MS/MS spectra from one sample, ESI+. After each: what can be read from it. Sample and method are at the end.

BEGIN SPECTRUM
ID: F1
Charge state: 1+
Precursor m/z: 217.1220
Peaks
81.070 [3.38] [C6H9+]; 93.069 [4.21] [C7H9+]; 105.069 [8.21] [C8H9+]; 117.069 [3.92] [C9H9+]; 119.085 [5.86] [C9H11+ (C5H6O2 lost)]; 129.070 [3.69] [C10H9+ (C4H8O2 lost)]
131.085 [25.39] [C10H11+ (C4H6O2 lost)]; 143.085 [11.03] [C11H11+ (C3H6O2 lost)]; 145.101 [13.16] [C11H13+ (C3H4O2 lost)]; 147.080 [3.73] [C10H11O+ (C4H6O lost)]; 157.101 [7.02] [C12H13+ (C2H4O2 lost)]; 161.059 [3.89] [C10H9O2+ (C4H8 lost)]
171.116 [45.80] [C13H15+ (CH2O2 lost)]; 173.132 [19.89] [C13H17+ (CO2 lost)]; 175.075 [13.32] [C11H11O2+ (C3H6 lost)]; 175.111 [5.51] [C12H15O+ (C2H2O lost)]; 181.101 [3.74] [C14H13+ (2 H2O lost)]; 189.090 [3.57] [C12H13O2+ (C2H4 lost)]
189.127 [15.44] [C13H17O+ (CO lost)]; 199.111 [26.66] [C14H15O+ (H2O lost)]; 202.077 [4.72]; 217.122 [100.00] [C14H17O2+ (precursor)]
END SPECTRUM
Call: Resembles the [M+H-H2O]+ spectrum of parthenolide (C=C1C(=O)OC2C1CCC(C)=CCCC1(C)OC21, m/z 231.1380); the precursor differs by -CH2. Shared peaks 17, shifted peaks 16. That gives C14H17O2+. Treat the relationship as a lead only. Observed at 17.1 min.

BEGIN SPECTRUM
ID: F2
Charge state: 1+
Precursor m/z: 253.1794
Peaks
57.070 [3.37]; 97.028 [4.41] [C5H5O2+]; 123.044 [5.60] [C7H7O2+]; 137.096 [2.03]; 141.055 [57.47] [C7H9O3+]; 151.111 [2.19]
179.107 [22.08] [C11H15O2+ (C4H10O lost)]; 197.117 [100.00] [C11H17O3+ (C4H8 lost)]; 253.179 [2.02] [C15H25O3+ (precursor)]
END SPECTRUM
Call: Ion C15H25O3+, likely [M+H]+ of C15H24O3; structure open. Observed at 17.1 min.
Chance of each structure for C15H24O3 [M+H]+: 5,7-ditert-butyl-8-oxabicyclo[3.2.1]octane-3,6-dione, CC(C)(C)C1C(=O)C2(C(C)(C)C)CC(=O)CC1O2, p=9%; CC(C)(C)CC(=O)C=CC=CC(=O)OC(C)(C)C (in silico), p=4%; none of these, p=87%

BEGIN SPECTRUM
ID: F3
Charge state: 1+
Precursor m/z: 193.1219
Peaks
71.049 [1.21] [C4H7O+]; 95.085 [1.52] [C7H11+ (C5H6O2 lost)]; 105.070 [3.16] [C8H9+ (C4H8O2 lost)]; 107.085 [1.17] [C8H11+ (C4H6O2 lost)]; 109.064 [1.04] [C7H9O+ (C5H8O lost)]; 119.085 [2.63] [C9H11+ (C3H6O2 lost)]
123.080 [4.07] [C8H11O+ (C4H6O lost)]; 123.117 [1.03] [C9H15+ (C3H2O2 lost)]; 133.065 [3.86] [C9H9O+ (C3H8O lost)]; 133.101 [1.84] [C10H13+ (C2H4O2 lost)]; 135.080 [1.50] [C9H11O+ (C3H6O lost)]; 147.080 [1.94] [C10H11O+ (C2H6O lost)]
147.117 [2.76] [C11H15+ (CH2O2 lost)]; 149.023 [1.82]; 149.096 [0.95] [C10H13O+ (C2H4O lost)]; 151.075 [1.00] [C9H11O2+ (C3H6 lost)]; 151.112 [1.14] [C10H15O+ (C2H2O lost)]; 164.083 [4.16] [C10H12O2+•]
165.127 [2.77] [C11H17O+ (CO lost)]; 175.111 [1.82] [C12H15O+ (H2O lost)]; 178.077 [1.84]; 193.121 [100.00] [C12H17O2+ (precursor)]
END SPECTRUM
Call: The ion is C12H17O2+. Observed at 17.1 min.

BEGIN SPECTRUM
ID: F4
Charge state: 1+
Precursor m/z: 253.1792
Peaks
57.070 [3.15]; 97.028 [4.24] [C5H5O2+]; 99.044 [2.14]; 123.044 [5.29] [C7H7O2+]; 137.096 [2.11]; 141.054 [61.43] [C7H9O3+]
151.111 [2.47]; 179.106 [22.40] [C11H15O2+ (C4H10O lost)]; 197.117 [100.00] [C11H17O3+ (C4H8 lost)]; 208.097 [2.28]; 211.148 [2.61]; 253.179 [3.42] [C15H25O3+ (precursor)]
END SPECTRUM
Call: Ion C15H25O3+, likely [M+H]+ of C15H24O3; structure open. Observed at 17.1 min.
Chance of each structure for C15H24O3 [M+H]+: 5,7-ditert-butyl-8-oxabicyclo[3.2.1]octane-3,6-dione, CC(C)(C)C1C(=O)C2(C(C)(C)C)CC(=O)CC1O2, p=9%; CC(C)(C)CC(=O)C=CC=CC(=O)OC(C)(C)C (in silico), p=4%; none of these, p=87%

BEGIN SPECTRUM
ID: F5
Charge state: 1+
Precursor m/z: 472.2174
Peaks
57.901 [4.21]; 73.064 [6.44] [C4H9O+]; 87.043 [5.19] [C4H7O2+]; 88.961 [2.66]; 108.139 [2.67]; 111.020 [2.42]
145.085 [9.48]; 149.023 [15.64] [C8H5O3+]; 163.039 [95.90] [C9H7O3+]; 187.212 [2.80]; 189.054 [39.62] [C11H9O3+]; 190.035 [2.43]
207.064 [11.32] [C11H11O4+]; 221.080 [98.78] [C12H13O4+]; 247.096 [17.68] [C14H15O4+]; 268.309 [3.01]; 289.219 [2.54]; 295.127 [3.13]
311.111 [18.27]; 327.858 [3.39]; 351.143 [100.00] [C18H23O7+]; 435.874 [2.69]
END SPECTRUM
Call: Ion C22H34NO10+, likely [M+NH4]+ of C22H30O10; structure open. Observed at 17.1 min.

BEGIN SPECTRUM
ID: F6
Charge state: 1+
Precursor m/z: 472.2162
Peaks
73.064 [6.27] [C4H9O+]; 145.086 [11.37] [C7H13O3+]; 149.023 [17.71] [C8H5O3+]; 163.038 [84.72] [C9H7O3+]; 189.054 [45.12] [C11H9O3+]; 207.064 [10.02] [C11H11O4+]
221.080 [83.20] [C12H13O4+]; 247.095 [19.04] [C14H15O4+]; 311.112 [18.95] [C15H19O7+]; 351.143 [100.00] [C18H23O7+]
END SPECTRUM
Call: Ion C22H34NO10+, likely [M+NH4]+ of C22H30O10; structure open. Observed at 17.1 min.

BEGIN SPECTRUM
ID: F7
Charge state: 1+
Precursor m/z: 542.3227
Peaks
73.064 [2.12]; 86.096 [11.08] [C5H12N+]; 89.059 [2.13]; 104.107 [41.19] [C5H14NO+]; 124.999 [6.56] [C2H6O4P+]; 184.073 [100.00] [C5H15NO4P+]
262.180 [13.01] [C16H24NO2+]
END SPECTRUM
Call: lysophosphatidylcholine; LPC 20:5; C28H48NO7P; [M+H]+. Observed at 17.2 min.

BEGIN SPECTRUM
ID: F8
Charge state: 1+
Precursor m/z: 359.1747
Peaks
91.054 [3.31]; 235.086 [6.68] [C15H11N2O+]; 236.094 [2.75]; 249.102 [5.90] [C16H13N2O+]; 253.097 [100.00] [C15H13N2O2+]; 267.113 [3.20]
268.120 [10.80] [C16H16N2O2+•]; 327.149 [8.56] [C22H19N2O+ (CH4O lost)]; 359.175 [86.18] [C23H23N2O2+ (precursor)]
END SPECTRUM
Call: Ion C23H23N2O2+, likely [M+H]+ of C23H22N2O2; structure open. Observed at 17.2 min.

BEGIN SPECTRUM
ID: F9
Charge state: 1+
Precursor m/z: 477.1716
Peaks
73.064 [5.16] [C4H9O+]; 86.096 [3.31]; 145.085 [2.95]; 163.014 [2.70]; 167.067 [3.92]; 333.094 [100.00] [C15H18NaO7+]
477.173 [80.81] [C22H30NaO10+ (precursor)]
END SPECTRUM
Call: The ion is C22H30NaO10+. Observed at 17.4 min.

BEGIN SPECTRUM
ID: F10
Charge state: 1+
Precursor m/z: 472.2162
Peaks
69.054 [2.07]; 73.064 [100.00] [C4H9O+]; 85.064 [2.12]; 87.044 [19.02] [C4H7O2+]; 117.055 [3.25]; 145.086 [43.63] [C7H13O3+]
149.023 [21.02] [C8H5O3+]; 163.039 [52.44] [C9H7O3+]; 189.055 [8.78] [C11H9O3+]; 207.065 [22.09] [C11H11O4+]; 221.080 [54.35] [C12H13O4+]; 231.951 [2.30]
247.096 [2.09]; 311.112 [11.86] [C15H19O7+]; 313.914 [2.01]; 341.245 [2.11]; 342.072 [2.96]; 351.143 [46.44] [C18H23O7+]
END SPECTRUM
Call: Ion C22H34NO10+, likely [M+NH4]+ of C22H30O10; structure open. Observed at 17.4 min.

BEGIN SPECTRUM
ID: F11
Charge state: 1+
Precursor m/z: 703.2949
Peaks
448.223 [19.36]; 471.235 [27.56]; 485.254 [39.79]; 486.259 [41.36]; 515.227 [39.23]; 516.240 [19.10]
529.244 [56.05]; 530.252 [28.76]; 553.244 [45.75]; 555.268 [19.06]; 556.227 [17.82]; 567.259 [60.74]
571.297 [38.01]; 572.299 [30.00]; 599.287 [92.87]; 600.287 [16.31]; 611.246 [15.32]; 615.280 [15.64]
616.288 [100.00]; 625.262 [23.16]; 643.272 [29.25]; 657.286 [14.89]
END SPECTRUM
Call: Unassigned. Observed at 17.5 min.

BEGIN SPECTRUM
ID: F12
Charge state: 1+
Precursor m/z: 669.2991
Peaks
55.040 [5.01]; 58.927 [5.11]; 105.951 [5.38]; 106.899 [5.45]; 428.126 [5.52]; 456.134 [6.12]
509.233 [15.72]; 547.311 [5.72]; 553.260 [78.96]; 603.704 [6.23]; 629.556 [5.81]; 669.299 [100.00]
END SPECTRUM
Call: Unknown. Observed at 17.5 min.

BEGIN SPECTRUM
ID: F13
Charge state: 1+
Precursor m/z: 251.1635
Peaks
95.085 [0.99] [C7H11+]; 107.085 [2.06] [C8H11+]; 121.101 [4.82] [C9H13+]; 133.101 [1.52] [C10H13+]; 135.080 [3.98] [C9H11O+]; 135.116 [1.47] [C10H15+]
145.101 [1.15] [C11H13+]; 149.096 [1.83] [C10H13O+]; 149.132 [1.09] [C11H17+]; 153.091 [2.18] [C9H13O2+ (C6H10O lost)]; 158.108 [0.98]; 163.148 [3.37] [C12H19+ (C3H4O3 lost)]
173.132 [3.77] [C13H17+ (C2H6O3 lost)]; 177.091 [1.88] [C11H13O2+ (C4H10O lost)]; 177.127 [1.28] [C12H17O+ (C3H6O2 lost)]; 187.148 [1.14] [C14H19+ (CH2O2 + H2O lost)]; 191.143 [18.40] [C13H19O+ (C2H4O2 lost)]; 195.101 [7.06] [C11H15O3+ (C4H8 lost)]
209.153 [4.49] [C13H21O2+ (C2H2O lost)]; 233.153 [7.65] [C15H21O2+ (H2O lost)]; 236.119 [0.98]; 251.163 [100.00] [C15H23O3+ (precursor)]
END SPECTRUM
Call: Ion C15H23O3+, likely [M+H]+ of C15H22O3; structure open. Observed at 17.5 min.

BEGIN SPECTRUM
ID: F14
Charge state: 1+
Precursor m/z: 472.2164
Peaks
73.064 [100.00] [C4H9O+]; 87.044 [19.89] [C4H7O2+]; 145.086 [40.04] [C7H13O3+]; 149.022 [11.23]; 163.038 [28.42] [C9H7O3+]; 221.080 [28.12] [C12H13O4+]
311.111 [6.48]; 351.141 [12.59]
END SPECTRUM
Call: Ion C22H34NO10+, likely [M+NH4]+ of C22H30O10; structure open. Observed at 17.6 min.

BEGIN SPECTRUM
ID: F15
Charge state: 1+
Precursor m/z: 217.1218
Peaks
97.028 [1.32]; 119.085 [6.67] [C9H11+ (C5H6O2 lost)]; 131.085 [3.09] [C10H11+ (C4H6O2 lost)]; 133.101 [2.22]; 143.085 [4.87] [C11H11+ (C3H6O2 lost)]; 145.101 [3.03] [C11H13+ (C3H4O2 lost)]
147.080 [3.23] [C10H11O+ (C4H6O lost)]; 156.093 [8.39] [C12H12+•]; 157.101 [7.79] [C12H13+ (C2H4O2 lost)]; 158.109 [5.33]; 159.080 [1.84]; 159.116 [1.49]
161.096 [3.94] [C11H13O+ (C3H4O lost)]; 171.116 [38.77] [C13H15+ (CH2O2 lost)]; 173.132 [4.00] [C13H17+ (CO2 lost)]; 175.075 [2.23]; 175.111 [3.75] [C12H15O+ (C2H2O lost)]; 189.090 [1.45]
189.127 [16.25] [C13H17O+ (CO lost)]; 199.111 [6.52] [C14H15O+ (H2O lost)]; 202.098 [63.57] [C13H14O2+•]; 217.122 [100.00] [C14H17O2+ (precursor)]
END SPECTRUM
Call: The ion is C14H17O2+. Observed at 17.6 min.

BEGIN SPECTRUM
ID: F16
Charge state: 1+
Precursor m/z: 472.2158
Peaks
73.064 [100.00] [C4H9O+]; 87.044 [15.88] [C4H7O2+]; 121.100 [2.05]; 145.086 [43.53] [C7H13O3+]; 149.023 [12.71] [C8H5O3+]; 163.039 [22.08] [C9H7O3+]
207.065 [4.71] [C11H11O4+]; 221.080 [27.69] [C12H13O4+]; 311.111 [3.96]; 351.143 [13.75] [C18H23O7+]
END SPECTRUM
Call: Ion C22H34NO10+, likely [M+NH4]+ of C22H30O10; structure open. Observed at 17.6 min.

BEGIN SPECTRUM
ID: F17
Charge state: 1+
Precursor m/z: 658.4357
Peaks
59.049 [35.06] [C3H7O+]; 73.064 [87.99] [C4H9O+]; 74.101 [5.29]; 85.064 [4.97] [C5H9O+]; 87.044 [19.24] [C4H7O2+]; 112.110 [4.59]
117.091 [11.55] [C6H13O2+]; 131.070 [84.23] [C6H11O3+]; 137.011 [4.55]; 145.086 [100.00] [C7H13O3+]; 210.069 [5.24]; 234.827 [4.82]
248.718 [5.36]; 317.118 [4.54]; 335.888 [5.61]; 430.218 [5.13]; 469.268 [4.77]; 514.590 [5.31]
608.796 [4.47]
END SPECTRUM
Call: Ion C31H64NO13+, likely [M+NH4]+ of C31H60O13; structure open. Observed at 17.6 min.

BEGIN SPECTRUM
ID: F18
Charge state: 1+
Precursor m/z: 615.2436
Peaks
271.144 [4.53] [C16H19N2O2+]; 439.211 [5.73]; 440.217 [3.67]; 455.172 [3.07]; 469.187 [5.57] [C27H25N4O4+]; 470.190 [3.97]
483.275 [5.84] [C30H35N4O2+]; 484.209 [5.51]; 495.239 [17.71] [C30H31N4O3+]; 496.242 [9.58]; 509.256 [3.36]; 521.218 [43.19]
522.221 [21.79] [C28H32N3O7+ (C5H3NO lost)]; 523.226 [4.29]; 527.264 [32.67] [C31H35N4O4+ (C2O4 lost)]; 528.267 [17.50]; 542.215 [4.10] [C32H32NO7+ (CH3N3O lost)]; 553.244 [25.83] [C32H33N4O5+ (CH2O3 lost)]
554.247 [15.43]; 571.254 [100.00] [C32H35N4O6+ (CO2 lost)]; 572.257 [55.91]; 573.260 [11.30]
END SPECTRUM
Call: Ion C33H35N4O8+, likely [M+H]+ of C33H34N4O8; structure open. Likely class: Tetrapyrroles and derivatives. Observed at 17.7 min.

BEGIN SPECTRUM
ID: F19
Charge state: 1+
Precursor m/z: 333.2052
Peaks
59.049 [11.10] [C3H7O+]; 91.054 [7.27] [C7H7+]; 117.054 [100.00] [C5H9O3+]; 145.101 [2.35]; 147.080 [4.96] [C10H11O+]; 159.043 [3.17]
159.080 [3.08]; 161.096 [14.20] [C11H13O+]; 173.095 [3.80]; 175.112 [8.29] [C12H15O+]; 185.095 [3.33]; 187.111 [6.40] [C13H15O+]
201.126 [2.59]; 203.106 [2.35]; 217.122 [7.39] [C14H17O2+]; 217.158 [25.88] [C15H21O+]; 231.138 [5.71] [C15H19O2+]; 240.267 [4.47]
273.147 [2.41]; 273.185 [4.35] [C18H25O2+ (C2H4O2 lost)]; 315.135 [2.61]; 333.204 [14.22] [C20H29O4+ (precursor)]
END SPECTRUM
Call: The ion is C20H29O4+. Observed at 17.7 min.

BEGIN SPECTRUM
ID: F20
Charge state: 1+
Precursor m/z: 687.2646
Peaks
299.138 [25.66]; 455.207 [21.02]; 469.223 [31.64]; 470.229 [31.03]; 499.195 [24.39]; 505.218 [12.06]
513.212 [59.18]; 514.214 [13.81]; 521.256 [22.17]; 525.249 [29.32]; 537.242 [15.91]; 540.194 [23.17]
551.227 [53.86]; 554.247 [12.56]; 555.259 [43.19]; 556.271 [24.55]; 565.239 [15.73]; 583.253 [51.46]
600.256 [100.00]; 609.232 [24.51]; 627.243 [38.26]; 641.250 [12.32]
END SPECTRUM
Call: Unknown. Observed at 17.7 min.

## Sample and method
Source given for the study: environmental samples
Instrument: Q Exactive
Preparation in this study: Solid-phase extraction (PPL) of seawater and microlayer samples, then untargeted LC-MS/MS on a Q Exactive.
Material: dissolved organic matter
Setting: seaspray mesocosm
Extract: solid-phase extraction (PPL)
Study: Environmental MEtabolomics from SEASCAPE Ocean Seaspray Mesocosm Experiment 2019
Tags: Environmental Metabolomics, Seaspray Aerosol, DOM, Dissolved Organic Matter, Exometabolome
